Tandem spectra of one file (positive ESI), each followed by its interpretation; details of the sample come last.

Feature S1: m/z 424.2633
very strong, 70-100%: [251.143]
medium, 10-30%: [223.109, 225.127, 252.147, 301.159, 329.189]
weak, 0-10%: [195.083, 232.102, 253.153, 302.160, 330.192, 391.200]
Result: C30H34NO+; most likely C30H30O as [M+NH4]+. No structure assigned. Retention time: 490 s.
Peaks:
329.189 C24H25O+ (C6H9N lost)
301.159 C22H21O+
251.143 C18H19O+
225.127 C16H17O+
Candidates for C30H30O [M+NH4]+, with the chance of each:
0.29 2,4,6-tris(1-phenylethyl)phenol, CC(c1ccccc1)c1cc(C(C)c2ccccc2)c(O)c(C(C)c2ccccc2)c1
0.08 2,3,6-tris(1-phenylethyl)phenol, CC(c1ccccc1)c1ccc(C(C)c2ccccc2)c(C(C)c2ccccc2)c1O
0.07 2,4,5-tris(1-phenylethyl)phenol, CC(c1ccccc1)c1cc(C(C)c2ccccc2)c(C(C)c2ccccc2)cc1O
0.56 not listed

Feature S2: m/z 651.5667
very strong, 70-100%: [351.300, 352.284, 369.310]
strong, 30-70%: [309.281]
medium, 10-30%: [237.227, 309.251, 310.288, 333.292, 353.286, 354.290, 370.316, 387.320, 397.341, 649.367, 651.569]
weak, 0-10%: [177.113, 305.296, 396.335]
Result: C39H75N2O5+; most likely C39H74N2O5 as [M+H]+. No structure assigned. Class: Carboxylic acids and derivatives. Retention time: 515 s.
Peaks:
651.569 precursor
397.341 C23H45N2O3+
387.320 C21H43N2O4+
369.310 C21H41N2O3+
352.284 C21H38NO3+
351.300 C21H39N2O2+
305.296 C20H37N2+
Candidates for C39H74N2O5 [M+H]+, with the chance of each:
0.08 CCCCCCCCC=CCCCCCCCC(=O)OC(CCCCCCCCCCCCC)CC(=O)NC(CCCN)C(=O)O (in silico)
0.07 CCCCCCCCC=CCCCCCCCC(=O)OC(CCCCCCCC)CCCCCCC(=O)NC(CCCN)C(=O)O
0.85 not listed

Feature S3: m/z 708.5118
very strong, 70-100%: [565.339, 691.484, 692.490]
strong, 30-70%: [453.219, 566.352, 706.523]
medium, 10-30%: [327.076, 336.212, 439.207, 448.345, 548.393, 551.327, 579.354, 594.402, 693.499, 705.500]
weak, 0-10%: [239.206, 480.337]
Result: Best formula C42H72NO4P as [M+Na]+; not identified further. Retention time: 636 s.
Peaks:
692.490 C42H70NaO4P+•
691.484 C42H69NaO4P+ (NH3 lost)
594.402 C35H58NNaO3P+
579.354 C34H53NaO4P+
566.352 C33H52NaO4P+•
565.339 C33H51NaO4P+
551.327 C32H49NaO4P+

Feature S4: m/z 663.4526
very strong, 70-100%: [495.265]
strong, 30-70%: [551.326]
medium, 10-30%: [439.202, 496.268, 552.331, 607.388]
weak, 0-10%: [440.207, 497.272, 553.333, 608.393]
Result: Tris(2,4-di-tert-butylphenyl)phosphate, C42H63O4P, [M+H]+, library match (level 2). SMILES CC(C)(C)c1ccc(OP(=O)(Oc2ccc(C(C)(C)C)cc2C(C)(C)C)Oc2ccc(C(C)(C)C)cc2C(C)(C)C)c(C(C)(C)C)c1. Retention time: 680 s.
Peaks:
607.388 C38H56O4P+ (C4H8 lost)
551.326 C34H48O4P+
495.265 C30H40O4P+
439.202 C26H32O4P+

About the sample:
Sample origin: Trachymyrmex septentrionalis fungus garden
Instrument: maXis
Method: C18 reversed phase, ESI, maXis Q-TOF
Material: fungus garden
Extract: dichloromethane/methanol
Study: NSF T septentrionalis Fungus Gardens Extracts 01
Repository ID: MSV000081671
